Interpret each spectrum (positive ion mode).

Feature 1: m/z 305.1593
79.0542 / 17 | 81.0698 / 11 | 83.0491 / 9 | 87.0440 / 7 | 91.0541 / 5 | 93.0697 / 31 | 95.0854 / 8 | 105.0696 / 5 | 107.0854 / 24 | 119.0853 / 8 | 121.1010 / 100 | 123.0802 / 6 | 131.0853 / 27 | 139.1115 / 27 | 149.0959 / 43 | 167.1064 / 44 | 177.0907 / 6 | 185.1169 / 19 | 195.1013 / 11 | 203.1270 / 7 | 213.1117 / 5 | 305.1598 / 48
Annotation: Likely formula C14H24O7 ([M+H]+, ion C14H25O7+). Eluted at 2.6 min.
Annotated peaks: 79.0542: C6H7+; 81.0698: C6H9+; 83.0491: C5H7O+; 87.0440: C4H7O2+; 91.0541: C7H7+; 93.0697: C7H9+; 95.0854: C7H11+; 105.0696: C8H9+; 107.0854: C8H11+ loss of C6H14O7; 119.0853: C9H11+ loss of C5H14O7; 121.1010: C9H13+ loss of C5H12O7; 131.0853: C10H11+ loss of C4H14O7; 139.1115: C9H15O+ loss of C5H10O6; 149.0959: C10H13O+ loss of C4H12O6; 167.1064: C10H15O2+ loss of C4H10O5; 177.0907: C11H13O2+ loss of C3H12O5; 185.1169: C10H17O3+ loss of C4H8O4; 195.1013: C11H15O3+ loss of C3H10O4; 203.1270: C10H19O4+ loss of C4H6O3; 213.1117: C11H17O4+ loss of C3H8O3; 305.1598: precursor

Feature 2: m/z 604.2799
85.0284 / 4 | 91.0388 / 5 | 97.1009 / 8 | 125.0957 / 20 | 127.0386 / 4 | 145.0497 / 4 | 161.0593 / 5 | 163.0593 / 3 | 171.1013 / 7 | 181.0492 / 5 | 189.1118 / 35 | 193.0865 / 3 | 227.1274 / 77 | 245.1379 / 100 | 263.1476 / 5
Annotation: Likely formula C24H42O16 ([M+NH4]+, ion C24H46NO16+). Eluted at 2.6 min.
Annotated peaks: 91.0388: C3H7O3+; 97.1009: C7H13+; 161.0593: C10H9O2+; 171.1013: C9H15O3+; 181.0492: C9H9O4+; 189.1118: C9H17O4+; 227.1274: C12H19O4+; 245.1379: C12H21O5+; 263.1476: C12H23O6+

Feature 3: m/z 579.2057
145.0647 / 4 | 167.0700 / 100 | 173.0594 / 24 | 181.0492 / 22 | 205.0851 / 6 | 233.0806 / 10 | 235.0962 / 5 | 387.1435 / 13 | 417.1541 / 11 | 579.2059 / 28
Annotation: Ion formula C28H35O13+; adduct and structure open. Eluted at 2.7 min.
Annotated peaks: 145.0647: C10H9O+; 167.0700: C9H11O3+; 173.0594: C11H9O2+; 181.0492: C9H9O4+; 205.0851: C12H13O3+; 233.0806: C13H13O4+; 235.0962: C13H15O4+; 387.1435: C21H23O7+ loss of C7H12O6; 417.1541: C22H25O8+ loss of C6H10O5; 579.2059: precursor

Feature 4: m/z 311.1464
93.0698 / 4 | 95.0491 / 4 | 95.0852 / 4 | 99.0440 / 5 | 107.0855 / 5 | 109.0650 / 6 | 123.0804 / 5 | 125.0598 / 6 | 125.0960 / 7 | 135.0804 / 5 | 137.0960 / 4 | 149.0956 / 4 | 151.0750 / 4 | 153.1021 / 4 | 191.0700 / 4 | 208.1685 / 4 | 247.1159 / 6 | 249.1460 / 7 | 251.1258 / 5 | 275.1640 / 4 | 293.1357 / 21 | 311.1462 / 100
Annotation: Likely formula C14H24O6 ([M+Na]+, ion C14H24NaO6+). Eluted at 2.8 min.
Annotated peaks: 93.0698: C7H9+; 95.0491: C6H7O+; 95.0852: C7H11+; 99.0440: C5H7O2+; 107.0855: C8H11+; 109.0650: C7H9O+; 125.0598: C7H9O2+ loss of C7H15NaO4; 137.0960: C9H13O+ loss of C5H11NaO5; 149.0956: C10H13O+ loss of C4H11NaO5; 151.0750: C9H11O2+ loss of C5H13NaO4; 191.0700: C11H11O3+ loss of C3H13NaO3; 247.1159: C9H20NaO6+ loss of C5H4; 249.1460: C13H22NaO3+ loss of CH2O3; 251.1258: C12H20NaO4+ loss of C2H4O2; 293.1357: C14H22NaO5+ loss of H2O; 311.1462: precursor
Chance of each structure for C14H24O6 [M+Na]+: 3,10-dihydroxy-4,9-dimethyldodec-6-enedioic acid, CC(CC=CCC(C)C(O)CC(=O)O)C(O)CC(=O)O 27%; other 73%

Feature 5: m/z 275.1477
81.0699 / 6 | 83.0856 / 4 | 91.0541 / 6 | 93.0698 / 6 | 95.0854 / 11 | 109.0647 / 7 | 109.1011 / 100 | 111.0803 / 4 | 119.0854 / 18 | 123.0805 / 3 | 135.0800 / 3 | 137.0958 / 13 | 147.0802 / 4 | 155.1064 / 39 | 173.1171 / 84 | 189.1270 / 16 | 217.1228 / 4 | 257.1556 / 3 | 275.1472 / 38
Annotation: Ion formula C13H23O6+; adduct and structure open. This ion alone may not settle the call. Eluted at 2.8 min.
Annotated peaks: 81.0699: C6H9+ loss of C7H14O6; 91.0541: C7H7+ loss of C6H16O6; 93.0698: C7H9+ loss of C6H14O6; 95.0854: C7H11+ loss of C6H12O6; 109.0647: C7H9O+ loss of C6H14O5; 109.1011: C8H13+ loss of C5H10O6; 119.0854: C9H11+ loss of C4H12O6; 137.0958: C9H13O+ loss of C4H10O5; 155.1064: C9H15O2+ loss of C4H8O4; 173.1171: C9H17O3+ loss of C4H6O3; 275.1472: precursor

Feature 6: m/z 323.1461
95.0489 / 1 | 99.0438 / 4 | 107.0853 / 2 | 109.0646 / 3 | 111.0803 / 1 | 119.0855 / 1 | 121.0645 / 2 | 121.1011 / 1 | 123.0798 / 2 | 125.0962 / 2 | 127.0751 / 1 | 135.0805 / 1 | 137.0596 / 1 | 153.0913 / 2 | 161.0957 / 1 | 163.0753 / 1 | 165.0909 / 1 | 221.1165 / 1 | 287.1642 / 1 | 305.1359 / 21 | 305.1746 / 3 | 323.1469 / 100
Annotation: Likely formula C15H24O6 ([M+Na]+, ion C15H24NaO6+). Eluted at 2.8 min.
Annotated peaks: 95.0489: C6H7O+; 99.0438: C5H7O2+; 107.0853: C8H11+; 109.0646: C7H9O+; 111.0803: C7H11O+; 119.0855: C9H11+; 121.0645: C8H9O+; 121.1011: C9H13+; 127.0751: C7H11O2+ loss of C8H13NaO4; 137.0596: C8H9O2+ loss of C7H15NaO4; 153.0913: C9H13O2+ loss of C6H11NaO4; 161.0957: C11H13O+ loss of C4H11NaO5; 163.0753: C10H11O2+ loss of C5H13NaO4; 165.0909: C10H13O2+ loss of C5H11NaO4; 221.1165: C13H17O3+ loss of C2H7NaO3; 305.1359: C15H22NaO5+ loss of H2O; 323.1469: precursor

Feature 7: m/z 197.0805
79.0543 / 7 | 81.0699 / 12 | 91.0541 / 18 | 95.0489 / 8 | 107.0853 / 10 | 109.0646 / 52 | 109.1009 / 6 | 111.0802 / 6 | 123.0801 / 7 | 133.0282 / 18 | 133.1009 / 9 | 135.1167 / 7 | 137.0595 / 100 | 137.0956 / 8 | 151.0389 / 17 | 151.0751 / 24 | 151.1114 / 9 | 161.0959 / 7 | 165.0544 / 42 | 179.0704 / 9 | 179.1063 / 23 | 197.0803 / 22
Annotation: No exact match. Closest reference: Genipin, COC(=O)C1=COC(O)C2C(CO)=CCC12 ([M+H-H2O]+ 209.0808), shifted by -12.0000 (-C). Ion formula C10H13O4+. The link is tentative. Eluted at 2.8 min.
Annotated peaks: 91.0541: C7H7+ loss of C3H6O4; 95.0489: C6H7O+ loss of C4H6O3; 107.0853: C8H11+ loss of C2H2O4; 109.0646: C7H9O+ loss of C3H4O3; 109.1009: C8H13+ loss of C2O4; 111.0802: C7H11O+ loss of C3H2O3; 137.0595: C8H9O2+ loss of C2H4O2; 151.0751: C9H11O2+ loss of CH2O2; 165.0544: C9H9O3+ loss of CH4O; 179.0704: C10H11O3+ loss of H2O; 197.0803: precursor

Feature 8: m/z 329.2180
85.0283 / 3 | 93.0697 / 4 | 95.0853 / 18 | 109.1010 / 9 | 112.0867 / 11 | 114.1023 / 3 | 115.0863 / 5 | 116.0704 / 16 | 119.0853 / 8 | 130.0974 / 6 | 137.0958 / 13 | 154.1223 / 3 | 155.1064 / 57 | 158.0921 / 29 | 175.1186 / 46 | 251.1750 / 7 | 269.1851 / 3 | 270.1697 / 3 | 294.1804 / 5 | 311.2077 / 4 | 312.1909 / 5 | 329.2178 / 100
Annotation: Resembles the [M+H]+ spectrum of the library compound (CCCC=CC(=O)NC(CCCNC(=N)N)C(=O)O, m/z 271.1765); the precursor differs by +C3H6O. Ion C15H29N4O4+, neutral C15H28N4O4. The formula is firmer than the structure. Eluted at 2.9 min.
Annotated peaks: 112.0867: C5H10N3+; 114.1023: C5H12N3+; 115.0863: C5H11N2O+; 116.0704: C5H10NO2+; 130.0974: C5H12N3O+ loss of C10H17NO3; 137.0958: C9H13O+ loss of C6H16N4O3; 155.1064: C9H15O2+ loss of C6H14N4O2; 158.0921: C6H12N3O2+ loss of C9H17NO2; 175.1186: C6H15N4O2+ loss of C9H14O2; 251.1750: C14H23N2O2+ loss of CH6N2O2; 269.1851: C14H25N2O3+ loss of CH4N2O; 270.1697: C14H24NO4+ loss of CH5N3; 311.2077: C15H27N4O3+ loss of H2O; 312.1909: C15H26N3O4+ loss of NH3; 329.2178: precursor

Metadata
Study organism: Homo sapiens
Instrument: Q Exactive
Study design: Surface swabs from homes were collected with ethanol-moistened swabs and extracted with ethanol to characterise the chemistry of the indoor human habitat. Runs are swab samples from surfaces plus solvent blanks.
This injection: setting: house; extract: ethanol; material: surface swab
Dataset: Homechem LCMS data
